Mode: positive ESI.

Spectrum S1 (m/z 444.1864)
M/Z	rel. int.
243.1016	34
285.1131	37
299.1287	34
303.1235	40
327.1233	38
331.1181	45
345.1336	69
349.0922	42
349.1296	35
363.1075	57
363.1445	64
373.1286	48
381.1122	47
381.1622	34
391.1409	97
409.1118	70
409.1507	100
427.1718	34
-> Composition C20H30NO10+; not identified further. Confidence 0.99. RT 3.9 min.
Peak assignments: 243.1016 C15H15O3+; 285.1131 C17H17O4+; 299.1287 C18H19O4+; 303.1235 C17H19O5+; 327.1233 C19H19O5+; 331.1181 C18H19O6+; 345.1336 C19H21O6+ loss of CH9NO4; 349.0922 C17H17O8+ loss of C3H13NO2; 349.1296 C18H21O7+ loss of C2H9NO3; 363.1075 C18H19O8+ loss of C2H11NO2; 363.1445 C19H23O7+ loss of CH7NO3; 373.1286 C20H21O7+ loss of H9NO3; 391.1409 C20H23O8+ loss of 2 H2O + NH3; 409.1507 C20H25O9+ loss of H2O + NH3

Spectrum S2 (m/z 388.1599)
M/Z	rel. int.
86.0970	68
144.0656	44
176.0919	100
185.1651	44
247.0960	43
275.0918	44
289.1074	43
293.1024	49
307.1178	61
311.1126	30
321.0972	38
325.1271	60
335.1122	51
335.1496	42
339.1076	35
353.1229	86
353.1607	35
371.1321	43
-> Composition C17H26NO9+; not identified further. Confidence 1.00. RT 4.3 min.
Peak assignments: 176.0919 C7H14NO4+; 275.0918 C15H15O5+; 289.1074 C16H17O5+ loss of CH9NO4; 293.1024 C15H17O6+ loss of C2H9NO3; 307.1178 C16H19O6+ loss of CH7NO3; 311.1126 C15H19O7+ loss of C2H7NO2; 321.0972 C16H17O7+ loss of CH9NO2; 339.1076 C16H19O8+ loss of CH7NO

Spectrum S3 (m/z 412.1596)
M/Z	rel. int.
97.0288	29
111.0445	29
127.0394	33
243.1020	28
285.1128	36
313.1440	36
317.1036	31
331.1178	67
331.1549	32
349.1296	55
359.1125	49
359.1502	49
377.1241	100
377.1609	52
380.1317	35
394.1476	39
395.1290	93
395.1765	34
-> Composition C19H26NO9+; not identified further. Confidence 0.99. RT 4.1 min.
Peak assignments: 97.0288 C5H5O2+; 111.0445 C6H7O2+; 127.0394 C6H7O3+; 243.1020 C15H15O3+; 285.1128 C17H17O4+; 317.1036 C17H17O6+ loss of C2H9NO3; 331.1178 C18H19O6+ loss of CH7NO3; 349.1296 C18H21O7+ loss of CH5NO2; 359.1125 C19H19O7+ loss of 2 H2O + NH3; 377.1241 C19H21O8+ loss of H2O + NH3

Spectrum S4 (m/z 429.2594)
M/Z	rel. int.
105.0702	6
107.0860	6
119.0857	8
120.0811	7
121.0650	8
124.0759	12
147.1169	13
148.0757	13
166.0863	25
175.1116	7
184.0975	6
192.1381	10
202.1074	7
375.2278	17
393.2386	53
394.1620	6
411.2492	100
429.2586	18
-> Ion C21H37N2O7+, likely [M+H]+ of C21H36N2O7; structure open. Confidence 0.97. RT 4.1 min.
Peak assignments: 105.0702 C8H9+; 107.0860 C8H11+; 119.0857 C9H11+; 120.0811 C8H10N+; 121.0650 C8H9O+; 124.0759 C7H10NO+; 147.1169 C11H15+; 148.0757 C9H10NO+; 166.0863 C9H12NO2+; 175.1116 C12H15O+; 184.0975 C9H14NO3+; 192.1381 C12H18NO+; 202.1074 C9H16NO4+; 375.2278 C21H31N2O4+ loss of 3 H2O; 393.2386 C21H33N2O5+ loss of 2 H2O; 411.2492 C21H35N2O6+ loss of H2O; 429.2586 C21H37N2O7+ precursor

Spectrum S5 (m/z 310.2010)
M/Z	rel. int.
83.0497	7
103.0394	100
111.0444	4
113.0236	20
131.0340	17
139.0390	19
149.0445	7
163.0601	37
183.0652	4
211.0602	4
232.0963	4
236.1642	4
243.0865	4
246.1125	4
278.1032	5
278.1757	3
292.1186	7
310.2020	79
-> Composition C17H28NO4+; not identified further. Confidence 0.98. RT 4.2 min.
Peak assignments: 83.0497 C5H7O+; 103.0394 C4H7O3+; 111.0444 C6H7O2+; 113.0236 C5H5O3+; 131.0340 C5H7O4+; 139.0390 C7H7O3+; 310.2020 C17H28NO4+ precursor

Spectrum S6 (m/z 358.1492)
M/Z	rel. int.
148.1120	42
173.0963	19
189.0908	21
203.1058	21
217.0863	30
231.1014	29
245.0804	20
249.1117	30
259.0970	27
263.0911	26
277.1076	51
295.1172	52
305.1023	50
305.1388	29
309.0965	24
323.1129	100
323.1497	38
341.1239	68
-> Composition C16H24NO8+; not identified further. Confidence 1.00. RT 3.9 min.
Peak assignments: 173.0963 C12H13O+; 189.0908 C12H13O2+; 217.0863 C13H13O3+; 231.1014 C14H15O3+; 259.0970 C15H15O4+ loss of CH9NO4; 277.1076 C15H17O5+ loss of CH7NO3; 305.1023 C16H17O6+ loss of 2 H2O + NH3; 323.1129 C16H19O7+ loss of H2O + NH3; 341.1239 C16H21O8+ loss of NH3

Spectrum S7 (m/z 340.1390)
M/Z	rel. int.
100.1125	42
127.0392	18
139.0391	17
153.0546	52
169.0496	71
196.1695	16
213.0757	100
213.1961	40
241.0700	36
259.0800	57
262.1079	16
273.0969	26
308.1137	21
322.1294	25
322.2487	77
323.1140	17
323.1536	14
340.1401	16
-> Composition C16H22NO7+; not identified further. Confidence 0.99. RT 4.0 min.
Peak assignments: 100.1125 C6H14N+; 127.0392 C6H7O3+; 139.0391 C7H7O3+; 153.0546 C8H9O3+; 169.0496 C8H9O4+; 213.0757 C10H13O5+; 262.1079 C14H16NO4+ loss of C2H6O3; 273.0969 C12H17O7+ loss of C4H5N; 308.1137 C15H18NO6+ loss of CH4O; 322.1294 C16H20NO6+ loss of H2O; 323.1140 C16H19O7+ loss of NH3; 340.1401 C16H22NO7+ precursor

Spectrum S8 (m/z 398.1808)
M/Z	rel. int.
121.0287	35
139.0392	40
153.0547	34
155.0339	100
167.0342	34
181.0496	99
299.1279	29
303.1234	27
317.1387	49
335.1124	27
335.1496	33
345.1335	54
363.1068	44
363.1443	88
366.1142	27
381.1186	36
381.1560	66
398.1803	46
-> Composition C19H28NO8+; not identified further. Confidence 0.99. RT 4.2 min.
Peak assignments: 121.0287 C7H5O2+; 139.0392 C7H7O3+; 153.0547 C8H9O3+; 155.0339 C7H7O4+; 167.0342 C8H7O4+; 181.0496 C9H9O4+; 299.1279 C18H19O4+ loss of CH9NO4; 303.1234 C17H19O5+ loss of C2H9NO3; 317.1387 C18H21O5+ loss of CH7NO3; 335.1496 C18H23O6+ loss of CH5NO2; 345.1335 C19H21O6+ loss of 2 H2O + NH3; 363.1443 C19H23O7+ loss of H2O + NH3; 381.1560 C19H25O8+ loss of NH3; 398.1803 C19H28NO8+ precursor

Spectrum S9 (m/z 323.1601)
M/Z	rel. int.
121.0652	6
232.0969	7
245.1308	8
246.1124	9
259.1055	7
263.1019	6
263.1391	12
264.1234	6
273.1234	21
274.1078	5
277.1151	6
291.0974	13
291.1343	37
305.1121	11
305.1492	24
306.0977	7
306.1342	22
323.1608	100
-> Composition C16H23N2O5+; not identified further. Confidence 0.99. RT 3.8 min.
Peak assignments: 121.0652 C8H9O+; 232.0969 C13H14NO3+ loss of C3H9NO2; 246.1124 C14H16NO3+ loss of C2H7NO2; 263.1391 C14H19N2O3+ loss of C2H4O2; 264.1234 C14H18NO4+ loss of C2H5NO; 273.1234 C15H17N2O3+ loss of CH6O2; 274.1078 C15H16NO4+ loss of CH7NO; 291.1343 C15H19N2O4+ loss of CH4O; 306.1342 C16H20NO5+ loss of NH3; 323.1608 C16H23N2O5+ precursor

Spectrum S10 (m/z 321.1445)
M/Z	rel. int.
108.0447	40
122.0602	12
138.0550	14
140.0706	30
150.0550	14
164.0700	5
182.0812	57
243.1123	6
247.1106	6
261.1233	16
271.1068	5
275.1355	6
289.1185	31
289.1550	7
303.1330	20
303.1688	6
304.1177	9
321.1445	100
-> Composition C16H21N2O5+; not identified further. Confidence 0.99. RT 3.9 min.
Peak assignments: 108.0447 C6H6NO+; 122.0602 C7H8NO+; 138.0550 C7H8NO2+; 140.0706 C7H10NO2+; 150.0550 C8H8NO2+; 182.0812 C9H12NO3+; 261.1233 C14H17N2O3+ loss of C2H4O2; 289.1185 C15H17N2O4+ loss of CH4O; 321.1445 C16H21N2O5+ precursor

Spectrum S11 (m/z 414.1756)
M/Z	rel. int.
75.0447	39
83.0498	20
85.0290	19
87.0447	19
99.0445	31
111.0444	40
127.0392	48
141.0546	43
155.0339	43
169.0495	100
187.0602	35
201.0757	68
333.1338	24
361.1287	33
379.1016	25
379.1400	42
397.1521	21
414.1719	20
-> Ion C19H28NO9+, likely [M+NH4]+ of C19H24O9; structure open. Confidence 0.98. RT 3.7 min.
Peak assignments: 75.0447 C3H7O2+; 83.0498 C5H7O+; 85.0290 C4H5O2+; 87.0447 C4H7O2+; 99.0445 C5H7O2+; 111.0444 C6H7O2+; 127.0392 C6H7O3+; 141.0546 C7H9O3+; 155.0339 C7H7O4+; 169.0495 C8H9O4+; 187.0602 C8H11O5+; 201.0757 C9H13O5+; 333.1338 C18H21O6+ loss of CH7NO3; 361.1287 C19H21O7+ loss of 2 H2O + NH3; 379.1400 C19H23O8+ loss of H2O + NH3

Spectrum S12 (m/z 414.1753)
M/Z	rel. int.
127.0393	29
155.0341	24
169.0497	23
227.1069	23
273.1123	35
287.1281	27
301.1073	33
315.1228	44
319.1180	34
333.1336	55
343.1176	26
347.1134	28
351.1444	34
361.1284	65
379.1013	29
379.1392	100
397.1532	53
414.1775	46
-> Ion C19H28NO9+, likely [M+NH4]+ of C19H24O9; structure open. Confidence 0.95. RT 4.0 min.
Peak assignments: 127.0393 C6H7O3+; 155.0341 C7H7O4+; 169.0497 C8H9O4+; 227.1069 C15H15O2+; 273.1123 C16H17O4+; 287.1281 C17H19O4+; 301.1073 C17H17O5+; 315.1228 C18H19O5+ loss of CH9NO4; 319.1180 C17H19O6+ loss of C2H9NO3; 333.1336 C18H21O6+ loss of CH7NO3; 347.1134 C18H19O7+ loss of CH9NO2; 351.1444 C18H23O7+ loss of CH5NO2; 361.1284 C19H21O7+ loss of 2 H2O + NH3; 379.1392 C19H23O8+ loss of H2O + NH3; 414.1775 C19H28NO9+ precursor

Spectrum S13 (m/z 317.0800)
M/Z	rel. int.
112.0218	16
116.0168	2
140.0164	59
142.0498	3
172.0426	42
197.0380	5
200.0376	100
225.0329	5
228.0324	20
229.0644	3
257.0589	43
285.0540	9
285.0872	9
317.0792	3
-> Ion C12H17N2O6S+, likely [M+H]+ of C12H16N2O6S; structure open. Likely class: Carboxylic acids and derivatives. Confidence 0.98. RT 4.3 min.
Ranked candidates for C12H16N2O6S [M+H]+: COC(=O)CNC(=O)C1CSC2(C(=O)OC)CCC(=O)N12 (in silico) 11%; other 89%
Peak assignments: 112.0218 C5H6NS+; 140.0164 C6H6NOS+; 172.0426 C7H10NO2S+; 197.0380 C8H9N2O2S+; 200.0376 C8H10NO3S+; 225.0329 C9H9N2O3S+ loss of C3H8O3; 228.0324 C9H10NO4S+ loss of C3H7NO2; 257.0589 C10H13N2O4S+ loss of C2H4O2; 285.0540 C11H13N2O5S+ loss of CH4O; 317.0792 C12H17N2O6S+ precursor

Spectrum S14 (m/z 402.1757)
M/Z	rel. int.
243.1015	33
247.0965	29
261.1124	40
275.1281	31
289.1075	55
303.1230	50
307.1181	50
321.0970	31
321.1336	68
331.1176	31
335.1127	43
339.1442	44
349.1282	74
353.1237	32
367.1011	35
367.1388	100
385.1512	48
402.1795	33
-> Ion C18H28NO9+, likely [M+NH4]+ of C18H24O9; structure open. Confidence 0.98. RT 4.3 min.
Peak assignments: 243.1015 C15H15O3+; 261.1124 C15H17O4+; 275.1281 C16H19O4+; 289.1075 C16H17O5+; 303.1230 C17H19O5+ loss of CH9NO4; 307.1181 C16H19O6+ loss of C2H9NO3; 321.0970 C16H17O7+ loss of C2H11NO2; 321.1336 C17H21O6+ loss of CH7NO3; 335.1127 C17H19O7+ loss of CH9NO2; 339.1442 C17H23O7+ loss of CH5NO2; 349.1282 C18H21O7+ loss of 2 H2O + NH3; 353.1237 C17H21O8+ loss of CH7NO; 367.1388 C18H23O8+ loss of H2O + NH3; 385.1512 C18H25O9+ loss of NH3; 402.1795 C18H28NO9+ precursor

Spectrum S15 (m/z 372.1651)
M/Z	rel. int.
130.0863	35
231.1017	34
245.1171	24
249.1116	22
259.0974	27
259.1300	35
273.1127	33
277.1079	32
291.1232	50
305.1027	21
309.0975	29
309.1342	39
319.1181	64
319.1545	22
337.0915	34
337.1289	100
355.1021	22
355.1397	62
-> Composition C17H26NO8+; not identified further. Confidence 1.00. RT 3.9 min.
Peak assignments: 231.1017 C14H15O3+; 245.1171 C15H17O3+; 259.0974 C15H15O4+; 273.1127 C16H17O4+ loss of CH9NO4; 277.1079 C15H17O5+ loss of C2H9NO3; 291.1232 C16H19O5+ loss of CH7NO3; 305.1027 C16H17O6+ loss of CH9NO2; 309.0975 C15H17O7+ loss of C2H9NO; 309.1342 C16H21O6+ loss of CH5NO2; 319.1181 C17H19O6+ loss of 2 H2O + NH3; 337.1289 C17H21O7+ loss of H2O + NH3; 355.1397 C17H23O8+ loss of NH3

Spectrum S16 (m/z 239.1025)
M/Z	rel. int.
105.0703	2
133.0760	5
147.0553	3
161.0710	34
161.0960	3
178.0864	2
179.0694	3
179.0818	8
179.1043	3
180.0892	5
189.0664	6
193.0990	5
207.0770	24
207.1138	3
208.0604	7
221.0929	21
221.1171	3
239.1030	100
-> Ion C11H15N2O4+, likely [M+H]+ of C11H14N2O4; structure open. Confidence 0.97. RT 4.2 min.
Ranked candidates for C11H14N2O4 [M+H]+: 3-[5-(3-methoxy-3-oxopropyl)pyrazin-2-yl]propanoic acid, COC(=O)CCc1cnc(CCC(=O)O)cn1 17%; other 83%
Peak assignments: 105.0703 C8H9+; 133.0760 C8H9N2+; 147.0553 C8H7N2O+ loss of C3H8O3; 161.0710 C9H9N2O+ loss of C2H6O3; 178.0864 C10H12NO2+ loss of CH3NO2; 179.0818 C9H11N2O2+ loss of C2H4O2; 180.0892 C9H12N2O2+•; 189.0664 C10H9N2O2+ loss of CH6O2; 207.0770 C10H11N2O3+ loss of CH4O; 208.0604 C10H10NO4+ loss of CH5N; 221.0929 C11H13N2O3+ loss of H2O; 239.1030 C11H15N2O4+ precursor

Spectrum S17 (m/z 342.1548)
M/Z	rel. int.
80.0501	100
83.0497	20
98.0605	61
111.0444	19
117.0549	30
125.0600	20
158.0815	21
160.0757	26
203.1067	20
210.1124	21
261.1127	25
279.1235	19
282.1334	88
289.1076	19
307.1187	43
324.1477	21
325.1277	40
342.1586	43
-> Composition C16H24NO7+; not identified further. Confidence 0.99. RT 3.9 min.
Peak assignments: 80.0501 C5H6N+; 83.0497 C5H7O+; 98.0605 C5H8NO+; 111.0444 C6H7O2+; 117.0549 C5H9O3+; 125.0600 C7H9O2+; 158.0815 C7H12NO3+; 160.0757 C10H10NO+; 203.1067 C13H15O2+; 210.1124 C11H16NO3+; 261.1127 C15H17O4+ loss of CH7NO3; 279.1235 C15H19O5+ loss of CH5NO2; 282.1334 C14H20NO5+ loss of C2H4O2; 289.1076 C16H17O5+ loss of 2 H2O + NH3; 307.1187 C16H19O6+ loss of H2O + NH3; 342.1586 C16H24NO7+ precursor

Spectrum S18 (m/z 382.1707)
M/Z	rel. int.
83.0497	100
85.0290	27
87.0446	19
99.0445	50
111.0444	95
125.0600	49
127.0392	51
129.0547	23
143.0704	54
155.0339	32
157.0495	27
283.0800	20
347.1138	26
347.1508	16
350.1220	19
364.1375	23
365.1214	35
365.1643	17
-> Ion C15H28NO10+, likely [M+NH4]+ of C15H24O10; structure open. Confidence 0.92. RT 3.9 min.
Peak assignments: 83.0497 C5H7O+; 85.0290 C4H5O2+; 87.0446 C4H7O2+; 99.0445 C5H7O2+; 111.0444 C6H7O2+; 125.0600 C7H9O2+; 127.0392 C6H7O3+; 129.0547 C6H9O3+; 143.0704 C7H11O3+; 155.0339 C7H7O4+; 157.0495 C7H9O4+; 350.1220 C14H22O10+•; 364.1375 C15H24O10+•

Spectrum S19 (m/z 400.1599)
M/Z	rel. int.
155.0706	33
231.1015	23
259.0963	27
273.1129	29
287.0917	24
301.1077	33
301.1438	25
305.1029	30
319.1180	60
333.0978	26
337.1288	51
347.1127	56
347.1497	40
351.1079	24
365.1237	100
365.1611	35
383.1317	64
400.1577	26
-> Ion C18H26NO9+, likely [M+NH4]+ of C18H22O9; structure open. Confidence 0.96. RT 4.0 min.
Peak assignments: 155.0706 C8H11O3+; 231.1015 C14H15O3+; 259.0963 C15H15O4+; 273.1129 C16H17O4+; 287.0917 C16H15O5+; 301.1077 C17H17O5+ loss of CH9NO4; 305.1029 C16H17O6+ loss of C2H9NO3; 319.1180 C17H19O6+ loss of CH7NO3; 333.0978 C17H17O7+ loss of CH9NO2; 337.1288 C17H21O7+ loss of CH5NO2; 347.1127 C18H19O7+ loss of 2 H2O + NH3; 351.1079 C17H19O8+ loss of CH7NO; 365.1237 C18H21O8+ loss of H2O + NH3; 400.1577 C18H26NO9+ precursor

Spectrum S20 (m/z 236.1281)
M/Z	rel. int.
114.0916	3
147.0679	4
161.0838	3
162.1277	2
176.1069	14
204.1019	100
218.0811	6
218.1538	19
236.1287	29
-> Ion C13H18NO3+, likely [M+H]+ of C13H17NO3; structure open. Confidence 0.88. RT 4.0 min.
Peak assignments: 176.1069 C11H14NO+ loss of C2H4O2; 204.1019 C12H14NO2+ loss of CH4O; 236.1287 C13H18NO3+ precursor

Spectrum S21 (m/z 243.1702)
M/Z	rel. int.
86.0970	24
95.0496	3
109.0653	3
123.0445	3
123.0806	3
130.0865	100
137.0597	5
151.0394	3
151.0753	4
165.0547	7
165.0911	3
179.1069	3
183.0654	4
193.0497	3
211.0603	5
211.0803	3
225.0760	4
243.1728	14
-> Ion C12H23N2O3+, likely [M+H]+ of C12H22N2O3; structure open. Likely class: Carboxylic acids and derivatives. Confidence 0.94. RT 3.7 min.
Peak assignments: 86.0970 C5H12N+; 130.0865 C6H12NO2+; 243.1728 C12H23N2O3+ precursor

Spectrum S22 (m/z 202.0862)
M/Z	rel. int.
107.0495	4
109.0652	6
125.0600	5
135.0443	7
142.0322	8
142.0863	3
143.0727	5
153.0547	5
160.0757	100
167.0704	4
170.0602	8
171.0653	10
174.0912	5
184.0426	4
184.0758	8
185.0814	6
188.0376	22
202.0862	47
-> Composition C12H12NO2+; not identified further. Confidence 0.99. RT 4.0 min.
Peak assignments: 107.0495 C7H7O+ loss of C5H5NO; 109.0652 C7H9O+ loss of C5H3NO; 125.0600 C7H9O2+ loss of C5H3N; 135.0443 C8H7O2+ loss of C4H5N; 160.0757 C10H10NO+ loss of C2H2O; 170.0602 C11H8NO+ loss of CH4O; 174.0912 C11H12NO+ loss of CO; 184.0758 C12H10NO+ loss of H2O; 202.0862 C12H12NO2+ precursor

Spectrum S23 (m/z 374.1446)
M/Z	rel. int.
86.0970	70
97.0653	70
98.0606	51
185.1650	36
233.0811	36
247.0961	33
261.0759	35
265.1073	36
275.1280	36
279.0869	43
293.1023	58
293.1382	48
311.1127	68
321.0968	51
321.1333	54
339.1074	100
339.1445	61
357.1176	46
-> Composition C16H24NO9+; not identified further. Confidence 0.97. RT 4.0 min.
Peak assignments: 97.0653 C6H9O+; 233.0811 C13H13O4+; 261.0759 C14H13O5+; 265.1073 C14H17O5+; 279.0869 C14H15O6+ loss of C2H9NO3; 293.1023 C15H17O6+ loss of CH7NO3; 311.1127 C15H19O7+ loss of CH5NO2; 321.0968 C16H17O7+ loss of 2 H2O + NH3; 339.1074 C16H19O8+ loss of H2O + NH3

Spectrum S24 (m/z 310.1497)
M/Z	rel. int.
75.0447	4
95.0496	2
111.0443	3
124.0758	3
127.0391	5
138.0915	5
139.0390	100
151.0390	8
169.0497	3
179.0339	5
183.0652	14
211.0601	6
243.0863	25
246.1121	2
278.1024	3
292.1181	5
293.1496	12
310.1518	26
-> Ion C12H24NO8+, likely [M+NH4]+ of C12H20O8; structure open. Confidence 0.96. RT 3.9 min.
Peak assignments: 127.0391 C6H7O3+; 139.0390 C7H7O3+; 151.0390 C8H7O3+; 179.0339 C9H7O4+; 183.0652 C9H11O4+; 211.0601 C10H11O5+ loss of C2H13NO3; 243.0863 C11H15O6+ loss of CH9NO2; 310.1518 C12H24NO8+ precursor

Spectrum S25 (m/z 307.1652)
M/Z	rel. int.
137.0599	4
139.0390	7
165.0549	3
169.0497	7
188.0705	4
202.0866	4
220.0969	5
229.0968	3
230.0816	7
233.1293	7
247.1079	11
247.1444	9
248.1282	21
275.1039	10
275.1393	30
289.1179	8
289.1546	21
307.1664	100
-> Composition C16H23N2O4+; not identified further. Confidence 0.99. RT 4.0 min.
Peak assignments: 137.0599 C8H9O2+; 139.0390 C7H7O3+; 165.0549 C9H9O3+; 169.0497 C8H9O4+; 188.0705 C11H10NO2+; 202.0866 C12H12NO2+; 220.0969 C12H14NO3+ loss of C4H9NO; 230.0816 C13H12NO3+ loss of C3H11NO; 233.1293 C13H17N2O2+ loss of C3H6O2; 247.1079 C13H15N2O3+ loss of C3H8O; 247.1444 C14H19N2O2+ loss of C2H4O2; 248.1282 C14H18NO3+ loss of C2H5NO; 275.1393 C15H19N2O3+ loss of CH4O; 289.1546 C16H21N2O3+ loss of H2O; 307.1664 C16H23N2O4+ precursor

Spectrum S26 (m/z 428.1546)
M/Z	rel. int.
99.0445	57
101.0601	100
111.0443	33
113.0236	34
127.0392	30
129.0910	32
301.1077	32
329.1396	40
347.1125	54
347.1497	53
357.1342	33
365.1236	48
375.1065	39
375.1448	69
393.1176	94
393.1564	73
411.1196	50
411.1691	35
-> Ion C19H26NO10+, likely [M+NH4]+ of C19H22O10; structure open. Confidence 0.94. RT 4.1 min.
Peak assignments: 99.0445 C5H7O2+; 101.0601 C5H9O2+; 111.0443 C6H7O2+; 113.0236 C5H5O3+; 127.0392 C6H7O3+; 129.0910 C7H13O2+; 301.1077 C17H17O5+; 347.1125 C18H19O7+ loss of CH7NO3; 365.1236 C18H21O8+ loss of CH5NO2

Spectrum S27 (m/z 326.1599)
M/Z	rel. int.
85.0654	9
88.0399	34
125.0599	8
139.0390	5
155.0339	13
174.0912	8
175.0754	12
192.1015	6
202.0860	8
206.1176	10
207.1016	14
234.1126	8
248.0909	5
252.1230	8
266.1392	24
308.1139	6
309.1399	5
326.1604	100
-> Composition C16H24NO6+; not identified further. Confidence 0.99. RT 3.7 min.
Peak assignments: 85.0654 C5H9O+; 88.0399 C3H6NO2+; 125.0599 C7H9O2+; 139.0390 C7H7O3+; 155.0339 C7H7O4+; 174.0912 C11H12NO+; 175.0754 C11H11O2+; 192.1015 C11H14NO2+; 206.1176 C12H16NO2+; 207.1016 C12H15O3+; 234.1126 C13H16NO3+ loss of C3H8O3; 252.1230 C13H18NO4+ loss of C3H6O2; 266.1392 C14H20NO4+ loss of C2H4O2; 326.1604 C16H24NO6+ precursor

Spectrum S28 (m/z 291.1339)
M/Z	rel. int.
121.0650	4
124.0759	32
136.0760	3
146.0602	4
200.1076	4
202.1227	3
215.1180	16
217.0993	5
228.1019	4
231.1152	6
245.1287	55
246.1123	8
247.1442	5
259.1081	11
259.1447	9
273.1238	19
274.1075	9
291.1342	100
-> Composition C15H19N2O4+; not identified further. Confidence 1.00. RT 4.0 min.
Peak assignments: 121.0650 C8H9O+; 124.0759 C7H10NO+; 136.0760 C8H10NO+; 146.0602 C9H8NO+; 200.1076 C13H14NO+ loss of C2H5NO3; 202.1227 C13H16NO+ loss of C2H3NO3; 215.1180 C13H15N2O+ loss of C2H4O3; 228.1019 C14H14NO2+ loss of CH5NO2; 245.1287 C14H17N2O2+ loss of CH2O2; 246.1123 C14H16NO3+ loss of CH3NO; 247.1442 C14H19N2O2+ loss of CO2; 259.1081 C14H15N2O3+ loss of CH4O; 273.1238 C15H17N2O3+ loss of H2O; 274.1075 C15H16NO4+ loss of NH3; 291.1342 C15H19N2O4+ precursor

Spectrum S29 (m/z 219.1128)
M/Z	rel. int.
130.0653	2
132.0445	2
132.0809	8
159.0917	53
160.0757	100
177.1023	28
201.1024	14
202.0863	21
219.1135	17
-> Ion C12H15N2O2+, likely [M+H]+ of C12H14N2O2; structure open. Likely class: Indoles and derivatives. Confidence 0.99. RT 3.8 min.
Ranked candidates for C12H14N2O2 [M+H]+: N-Acetylserotonin, CC(=O)NCCc1c[nH]c2ccc(O)cc12 11%; 3a-acetoxyl-1,2,3,3a,8,8a-hexahydropyrrolo-[2,3-b]indol, CC(=O)OC12CCNC1Nc1ccccc12 3%; other 86%
Peak assignments: 132.0809 C9H10N+ loss of C3H5NO2; 159.0917 C10H11N2+ loss of C2H4O2; 160.0757 C10H10NO+ loss of C2H5NO; 177.1023 C10H13N2O+ loss of C2H2O; 201.1024 C12H13N2O+ loss of H2O; 202.0863 C12H12NO2+ loss of NH3; 219.1135 C12H15N2O2+ precursor

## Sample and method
Source given for the study: environmental samples
Instrument: Q Exactive
Extract: solid-phase extraction, PPL cartridge
Setting: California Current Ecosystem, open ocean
Material: seawater dissolved organic matter
Dataset: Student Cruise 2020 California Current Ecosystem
